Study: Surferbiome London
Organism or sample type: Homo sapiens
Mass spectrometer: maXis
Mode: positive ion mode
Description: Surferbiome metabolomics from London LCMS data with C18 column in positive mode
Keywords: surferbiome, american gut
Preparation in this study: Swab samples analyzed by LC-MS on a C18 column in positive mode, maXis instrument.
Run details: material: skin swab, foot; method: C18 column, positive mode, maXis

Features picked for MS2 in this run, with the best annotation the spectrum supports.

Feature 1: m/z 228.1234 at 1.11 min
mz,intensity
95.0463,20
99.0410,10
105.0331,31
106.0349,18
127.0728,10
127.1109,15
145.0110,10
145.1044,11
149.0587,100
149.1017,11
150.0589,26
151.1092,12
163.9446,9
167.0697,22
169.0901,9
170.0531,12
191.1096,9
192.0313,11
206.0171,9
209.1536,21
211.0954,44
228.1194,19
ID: Composition C11H18NO4+; not identified further.
Fragment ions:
105.0331 C7H5O+
127.1109 C8H15O+
149.0587 C9H9O2+ (C2H9NO2 lost)
167.0697 C9H11O3+ (C2H7NO lost)
211.0954 C11H15O4+ (NH3 lost)
228.1194 C11H18NO4+ (precursor)

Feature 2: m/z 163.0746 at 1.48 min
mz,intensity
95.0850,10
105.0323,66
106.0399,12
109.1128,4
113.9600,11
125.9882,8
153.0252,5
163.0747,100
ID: Composition C10H11O2+; not identified further. Possibly formed in the source.
Fragment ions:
105.0323 C7H5O+ (C3H6O lost)
106.0399 C7H6O+•
163.0747 C10H11O2+ (precursor)

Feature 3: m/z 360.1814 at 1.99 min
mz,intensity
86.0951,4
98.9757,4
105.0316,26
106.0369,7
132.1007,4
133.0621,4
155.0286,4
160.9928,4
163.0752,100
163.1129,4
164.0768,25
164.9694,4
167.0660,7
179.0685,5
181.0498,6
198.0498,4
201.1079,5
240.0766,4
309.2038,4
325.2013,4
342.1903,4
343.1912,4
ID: Composition C20H26NO5+; not identified further.
Fragment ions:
163.0752 C10H11O2+
179.0685 C10H11O3+
181.0498 C9H9O4+

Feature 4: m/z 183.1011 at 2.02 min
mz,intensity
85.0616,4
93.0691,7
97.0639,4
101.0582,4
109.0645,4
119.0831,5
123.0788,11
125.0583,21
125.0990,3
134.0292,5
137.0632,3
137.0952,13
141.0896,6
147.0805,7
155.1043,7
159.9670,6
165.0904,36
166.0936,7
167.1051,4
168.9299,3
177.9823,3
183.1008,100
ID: Likely formula C10H14O3 ([M+H]+, ion C10H15O3+).
Fragment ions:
93.0691 C7H9+ (C3H6O3 lost)
97.0639 C6H9O+ (C4H6O2 lost)
109.0645 C7H9O+ (C3H6O2 lost)
125.0583 C7H9O2+ (C3H6O lost)
137.0952 C9H13O+ (CH2O2 lost)
141.0896 C8H13O2+ (C2H2O lost)
147.0805 C10H11O+ (2 H2O lost)
165.0904 C10H13O2+ (H2O lost)
183.1008 C10H15O3+ (precursor)

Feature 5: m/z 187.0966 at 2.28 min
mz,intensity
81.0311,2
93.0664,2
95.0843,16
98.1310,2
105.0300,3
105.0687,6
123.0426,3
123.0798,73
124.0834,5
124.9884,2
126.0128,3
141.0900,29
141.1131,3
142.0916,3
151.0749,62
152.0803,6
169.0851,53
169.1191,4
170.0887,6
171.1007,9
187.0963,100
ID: Composition C9H15O4+; not identified further.
Fragment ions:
95.0843 C7H11+ (C2H4O4 lost)
105.0687 C8H9+ (CH6O4 lost)
123.0426 C7H7O2+ (C2H8O2 lost)
123.0798 C8H11O+ (CH2O2 + H2O lost)
141.0900 C8H13O2+ (CH2O2 lost)
151.0749 C9H11O2+ (2 H2O lost)
169.0851 C9H13O3+ (H2O lost)
187.0963 C9H15O4+ (precursor)

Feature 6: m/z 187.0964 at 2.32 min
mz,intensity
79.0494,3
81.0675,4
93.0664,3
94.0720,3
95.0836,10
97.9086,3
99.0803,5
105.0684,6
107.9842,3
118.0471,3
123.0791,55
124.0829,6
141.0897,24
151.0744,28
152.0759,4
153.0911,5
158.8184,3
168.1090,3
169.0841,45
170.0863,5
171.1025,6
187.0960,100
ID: Likely formula C9H14O4 ([M+H]+, ion C9H15O4+).
Chance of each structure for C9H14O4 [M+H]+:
6% 3-(7-oxooxepan-2-yl)propanoic acid, O=C(O)CCC1CCCCC(=O)O1
94% other
Fragment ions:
99.0803 C6H11O+ (C3H4O3 lost)
123.0791 C8H11O+ (CH2O2 + H2O lost)
141.0897 C8H13O2+ (CH2O2 lost)
151.0744 C9H11O2+ (2 H2O lost)
187.0960 C9H15O4+ (precursor)

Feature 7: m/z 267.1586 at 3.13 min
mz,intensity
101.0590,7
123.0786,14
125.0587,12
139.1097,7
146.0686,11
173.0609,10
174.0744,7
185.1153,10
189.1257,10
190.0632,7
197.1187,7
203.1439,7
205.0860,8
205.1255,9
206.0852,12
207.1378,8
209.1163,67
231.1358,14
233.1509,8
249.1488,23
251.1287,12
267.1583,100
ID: Composition C15H23O4+; not identified further.
Chance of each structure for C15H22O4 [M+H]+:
38% CC1=COC2OC3(C)CCC4C(C)CCC1C24OO3
5% CC1CCC2OC23C(=O)C2OC2C(C(C)(C)O)C13C
57% other
Fragment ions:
101.0590 C5H9O2+
125.0587 C7H9O2+
189.1257 C13H17O+ (C2H6O3 lost)
205.0860 C12H13O3+ (C3H10O lost)
207.1378 C13H19O2+ (C2H4O2 lost)
209.1163 C12H17O3+ (C3H6O lost)
231.1358 C15H19O2+ (2 H2O lost)
249.1488 C15H21O3+ (H2O lost)
267.1583 C15H23O4+ (precursor)

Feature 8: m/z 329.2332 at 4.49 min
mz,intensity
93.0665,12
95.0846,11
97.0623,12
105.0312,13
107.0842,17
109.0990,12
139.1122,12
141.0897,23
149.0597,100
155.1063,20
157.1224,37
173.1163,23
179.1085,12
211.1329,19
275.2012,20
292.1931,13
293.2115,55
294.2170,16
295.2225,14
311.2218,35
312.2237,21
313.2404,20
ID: Composition C18H33O5+; not identified further.
Fragment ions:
95.0846 C7H11+
107.0842 C8H11+
139.1122 C9H15O+
141.0897 C8H13O2+
149.0597 C9H9O2+
155.1063 C9H15O2+
157.1224 C9H17O2+
173.1163 C9H17O3+
211.1329 C12H19O3+
275.2012 C18H27O2+ (3 H2O lost)
293.2115 C18H29O3+ (2 H2O lost)
311.2218 C18H31O4+ (H2O lost)
